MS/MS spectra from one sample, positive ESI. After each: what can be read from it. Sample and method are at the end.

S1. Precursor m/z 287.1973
'70.0655','5' = C4H8N+; '86.0967','3'; '96.0810','3'; '114.0915','100' = C6H12NO+; '146.1178','2'; '227.1753','2'; '251.1191','1'; '269.1289','6'; '287.1971','14' = C14H27N2O4+ precursor
Which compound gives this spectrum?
Likely formula C14H26N2O4 ([M+H]+, ion C14H27N2O4+). Likely class: Carboxylic acids and derivatives. (p = 0.91). RT = 3.6 min.
Ranked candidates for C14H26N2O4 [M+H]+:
COC(=O)CCCCCNC(=O)CCCCCNC=O (in silico), p=16%
something else, p=84%

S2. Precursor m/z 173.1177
'55.0185','3'; '55.0548','2'; '57.0341','4' = C3H5O+; '59.0497','2'; '67.0547','18' = C5H7+; '69.0703','2'; '71.0496','3'; '71.0860','2'; '79.0544','2'; '81.0702','26' = C6H9+ (C3H8O3 lost); '83.0857','2'; '85.0286','3'; '85.0650','3'; '90.9036','2'; '95.0492','2'; '95.0857','27' = C7H11+ (C2H6O3 lost); '97.0650','100' = C6H9O+ (C3H8O2 lost); '99.0440','2'; '99.0805','3'; '100.1121','5'; '109.1013','23' = C8H13+ (CH2O2 + H2O lost); '111.0806','2'; '113.0596','5' = C6H9O2+ (C3H8O lost); '113.9639','3'; '122.0193','3'; '123.0806','21' = C8H11O+ (CH6O2 lost); '127.0757','2'; '128.1437','2'; '131.9296','2'; '132.0036','3'; '137.0963','3'; '141.0912','93' = C8H13O2+ (CH4O lost); '149.9405','3'; '150.0146','7'; '155.1071','4' = C9H15O2+ (H2O lost); '173.1189','4' = C9H17O3+ precursor
Best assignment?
The ion is C9H17O3+. (p = 1.00). RT = 3.6 min

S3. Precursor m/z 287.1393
'70.0657','1'; '114.0915','14' = C6H12NO+; '182.0840','2'; '195.0914','2'; '197.0706','1'; '207.0914','1'; '208.0999','3'; '209.1075','9' = C14H13N2+ (C2H6O3 lost); '221.1072','1'; '223.1233','2'; '233.1079','3'; '251.1182','12' = C16H15N2O+ (2 H2O lost); '269.1288','100' = C16H17N2O2+ (H2O lost); '287.1393','59' = C16H19N2O3+ precursor
What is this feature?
Likely formula C16H18N2O3 ([M+H]+, ion C16H19N2O3+). Likely class: Harmala alkaloids. (p = 0.98). RT = 3.5 min.
Ranked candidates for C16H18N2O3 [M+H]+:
OCC(O)C(O)CCc1nccc2c1[nH]c1ccccc12 (in silico), p=11%
something else, p=89%

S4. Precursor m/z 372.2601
'87.0443','2'; '89.0598','100' = C4H9O2+; '107.0706','1'; '131.0703','2'; '133.0861','82' = C6H13O3+; '177.1123','20' = C8H17O4+; '195.1225','1'; '221.1387','4'; '239.1493','4' = C10H23O6+; '283.1759','5' = C12H27O7+ (C4H11NO lost); '327.2017','76' = C14H31O8+ (C2H7N lost); '372.2597','11' = C16H38NO8+ precursor
Best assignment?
Likely formula C16H34O8 ([M+NH4]+, ion C16H38NO8+). Likely class: Organooxygen compounds. (p = 0.96). RT = 3.6 min.
Ranked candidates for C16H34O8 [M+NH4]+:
CCOCCOCCOCCOCCOCCOCCOCCO, p=20%
something else, p=80%

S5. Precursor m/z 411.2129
'69.0340','3'; '69.0703','7' = C5H9+; '70.0655','12' = C4H8N+; '72.0813','4'; '76.1056','2'; '81.0338','3'; '86.0966','23' = C5H12N+; '96.0445','21' = C5H6NO+; '98.0965','4'; '114.0549','3'; '120.0810','7' = C8H10N+; '126.0555','3'; '128.1072','3'; '129.1022','2'; '138.1281','4'; '164.1072','44' = C10H14NO+; '166.1230','13' = C10H16NO+; '171.0804','3'; '182.1178','7' = C10H16NO2+; '198.0920','7' = C13H12NO+; '200.1284','42' = C10H18NO3+; '218.1395','5' = C10H20NO4+; '234.1117','3'; '241.9620','2'; '244.0957','9'; '262.1083','3'; '263.0067','2'; '279.1704','3'; '289.1545','6' = C16H21N2O3+; '304.2167','2'; '311.1754','6' = C19H23N2O2+; '329.1860','8' = C19H25N2O3+ (CH6O4 lost); '357.1815','100' = C20H25N2O4+ (3 H2O lost); '375.1926','6' = C20H27N2O5+ (2 H2O lost); '393.2008','5' = C20H29N2O6+ (H2O lost)
Annotation?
Likely formula C20H30N2O7 ([M+H]+, ion C20H31N2O7+). Likely class: Carboxylic acids and derivatives. (p = 0.95). RT = 3.5 min

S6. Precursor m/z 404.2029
'70.0655','17' = C4H8N+; '72.0812','5' = C4H10N+; '74.0967','6' = C4H12N+; '83.9558','2'; '84.0446','47' = C4H6NO+; '86.0966','75' = C5H12N+; '102.0551','21' = C4H8NO2+; '110.0707','2'; '129.0659','7' = C5H9N2O2+; '130.0504','2'; '146.1176','100' = C7H16NO2+; '148.0583','2'; '167.0811','10' = C8H11N2O2+; '168.0663','5' = C8H10NO3+; '195.0764','15' = C9H11N2O3+; '197.1289','8' = C10H17N2O2+; '207.0192','2'; '213.0868','13' = C9H13N2O4+; '225.1243','3'; '231.0975','17' = C9H15N2O5+; '241.0823','22' = C10H13N2O5+; '257.1508','5' = C12H21N2O4+; '259.0922','12' = C10H15N2O6+; '287.8606','2'; '354.1667','2'
Annotation?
Likely formula C17H29N3O8 ([M+H]+, ion C17H30N3O8+). Likely class: Polypeptides. (p = 1.00). RT = 3.5 min.
Ranked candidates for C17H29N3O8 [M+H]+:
COC(=O)C(CC(C)C)NC(=O)C(CCC(=O)O)NC(=O)C(N)CCC(=O)O (in silico), p=16%
CCC(C)C(NC(=O)C(CCC(=O)O)NC(=O)C(N)CCC(=O)O)C(=O)OC (in silico), p=4%
something else, p=80%

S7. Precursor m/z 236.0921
'80.0498','7' = C5H6N+; '81.0337','17' = C5H5O+; '83.0493','4'; '94.0654','5' = C6H8N+; '106.0651','4'; '108.0445','51' = C6H6NO+; '111.0445','6' = C6H7O2+; '117.0699','5' = C9H9+; '118.0654','11' = C8H8N+; '122.0603','4' = C7H8NO+; '132.0810','4' = C9H10N+; '134.0602','29' = C8H8NO+; '135.0041','4'; '136.0396','5' = C7H6NO2+; '136.0757','8' = C8H10NO+; '138.0665','11'; '144.0810','35' = C10H10N+ (C2H4O4 lost); '145.0650','5' = C10H9O+ (C2H5NO3 lost); '146.0603','15' = C9H8NO+ (C3H6O3 lost); '148.0760','12' = C9H10NO+ (C3H4O3 lost); '154.0655','5' = C11H8N+ (CH6O4 lost); '160.0759','37' = C10H10NO+ (C2H4O3 lost); '162.0556','17' = C9H8NO2+ (C3H6O2 lost); '162.0918','11' = C10H12NO+ (C2H2O3 lost); '164.0711','13' = C9H10NO2+ (C3H4O2 lost); '172.0760','100' = C11H10NO+ (CH2O2 + H2O lost); '176.0713','4' = C10H10NO2+ (C2H4O2 lost); '177.0546','16' = C10H9O3+ (C2H5NO lost); '188.0705','13' = C11H10NO2+ (CH4O2 lost); '190.0863','62' = C11H12NO2+ (CH2O2 lost); '195.0878','75'; '200.0702','23' = C12H10NO2+ (2 H2O lost); '206.0812','7' = C11H12NO3+ (CH2O lost); '208.0973','16' = C11H14NO3+ (CO lost); '218.0814','67' = C12H12NO3+ (H2O lost); '236.0918','58' = C12H14NO4+ precursor
Annotation?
The ion is C12H14NO4+. (p = 0.99). RT = 3.5 min

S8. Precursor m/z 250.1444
'70.0656','3'; '86.0603','1'; '87.0681','3'; '91.0545','2'; '119.0730','10'; '120.0811','2'; '121.0648','4'; '130.0652','2'; '131.0497','1'; '172.1122','11' = C12H14N+ (C2H6O3 lost); '185.9283','2'; '190.1228','100' = C12H16NO+ (C2H4O2 lost); '203.9383','2'; '208.9440','6'; '226.9550','4'; '232.1327','1'; '250.1441','29' = C14H20NO3+ precursor
Identity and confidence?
The ion is C14H20NO3+. Likely class: Carboxylic acids and derivatives. (p = 0.99). RT = 3.6 min

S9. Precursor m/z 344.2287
'70.0655','1'; '86.0967','8'; '87.0443','3'; '89.0599','100' = C4H9O2+; '107.0702','1'; '131.0704','1'; '133.0861','66' = C6H13O3+; '177.1124','13' = C8H17O4+; '199.1806','4'; '221.1393','3'; '227.1761','1'; '239.1486','2'; '283.1753','2'; '327.2018','34' = C14H31O8+ (NH3 lost)
Identity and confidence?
heptaethylene glycol, OCCOCCOCCOCCOCCOCCOCCO; C14H30O8, [M+NH4]+. No standard was run. Likely class: Organooxygen compounds. (p = 0.96). RT = 3.6 min.
Ranked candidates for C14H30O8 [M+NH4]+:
heptaethylene glycol, OCCOCCOCCOCCOCCOCCOCCO, p=96%
something else, p=4%

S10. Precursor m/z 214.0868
'67.0546','3'; '68.0580','2'; '69.0700','2'; '69.9263','1'; '79.0546','2'; '80.0258','1'; '81.0702','3'; '82.0736','6'; '84.0892','2'; '93.0699','2'; '94.0736','3'; '95.0854','2'; '96.0888','2'; '101.0350','2'; '108.0891','3'; '130.0655','2'; '131.9300','5'; '144.0807','2'; '149.9406','5'; '149.9612','2'; '150.1365','4'; '154.0654','44' = C11H8N+ (C2H4O2 lost); '155.0733','2'; '160.1205','3'; '168.0810','100' = C12H10N+ (CH2O2 lost); '169.0887','5'; '170.0967','6' = C12H12N+ (CO2 lost); '172.0765','7' = C11H10NO+ (C2H2O lost); '172.9782','4'; '196.0758','11' = C13H10NO+ (H2O lost); '200.0761','2'; '214.0866','39' = C13H12NO2+ precursor
Annotation?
The ion is C13H12NO2+. (p = 1.00). RT = 3.6 min

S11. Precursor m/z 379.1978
'70.0656','4'; '72.0811','3'; '83.0606','20' = C4H7N2+; '84.0446','10' = C4H6NO+; '84.0812','1'; '86.0966','2'; '101.0710','7' = C4H9N2O+; '110.0601','2'; '120.0809','88' = C8H10N+; '121.0650','1'; '127.0869','4'; '129.0659','2'; '129.1024','2'; '131.0492','2'; '144.0807','2'; '154.0976','61' = C7H12N3O+; '155.0817','39' = C7H11N2O2+; '163.0755','3'; '172.1082','18' = C7H14N3O2+; '180.1021','100' = C10H14NO2+; '182.0926','39' = C8H12N3O2+; '183.0766','9' = C8H11N2O3+; '186.1239','2'; '200.1029','11' = C8H14N3O3+; '223.1074','1'; '251.1403','6' = C13H19N2O3+; '361.1871','23' = C18H25N4O4+ (H2O lost); '362.1728','1'; '379.1988','1' = C18H27N4O5+ precursor
Identity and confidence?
Likely formula C18H26N4O5 ([M+H]+, ion C18H27N4O5+). (p = 1.00). RT = 3.5 min.
Ranked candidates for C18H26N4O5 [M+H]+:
COC(=O)C(Cc1ccccc1)NC(=O)C(C)NC(=O)C(N)CCC(N)=O (in silico), p=25%
something else, p=75%

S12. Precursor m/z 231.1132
'56.0500','2' = C3H6N+; '72.0811','1'; '74.0240','5' = C2H4NO2+; '102.0551','3' = C4H8NO2+; '113.9640','1'; '118.0652','1' = C8H8N+; '128.9509','3'; '130.0653','16' = C9H8N+ indolylmethyl (quinolinium); '132.0810','1' = C9H10N+ (C4H5NO2 lost); '143.0729','2'; '144.0809','8' = C10H10N+ (C3H5NO2 lost); '146.0601','11' = C9H8NO+ (C4H7NO lost); '146.9618','1'; '154.0652','6' = C11H8N+ (C2H7NO2 lost); '157.0887','3'; '158.0966','100' = C11H12N+ (C2H3NO2 lost); '168.0810','18' = C12H10N+ (CH5NO2 lost); '170.0968','2' = C12H12N+ (CH3NO2 lost); '171.9824','1'; '185.1078','2' = C12H13N2+ (CH2O2 lost); '187.1236','2' = C12H15N2+ (CO2 lost); '188.0707','33' = C11H10NO2+ (C2H5N lost); '196.0758','2' = C13H10NO+ (H2O + NH3 lost); '214.0864','31' = C13H12NO2+ (NH3 lost); '231.1131','23' = C13H15N2O2+ precursor
Identity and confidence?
Neutral formula C13H14N2O2 ([M+H]+); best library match Tetrahydroharman-3-carboxylic acid, SMILES CC1NC(C(=O)O)Cc2c1[nH]c1ccccc21. Compound class: Alkaloids and derivatives > Harmala alkaloids. RT = 3.6 min

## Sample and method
Acquired on: Q Exactive
Study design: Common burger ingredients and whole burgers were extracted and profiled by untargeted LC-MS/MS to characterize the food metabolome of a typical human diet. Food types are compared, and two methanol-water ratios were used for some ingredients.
This injection: extract: methanol-water 1:1; material: Burger; method: reverse phase C18, positive ESI, Q Exactive
Data set: Burger ingredients common human diet
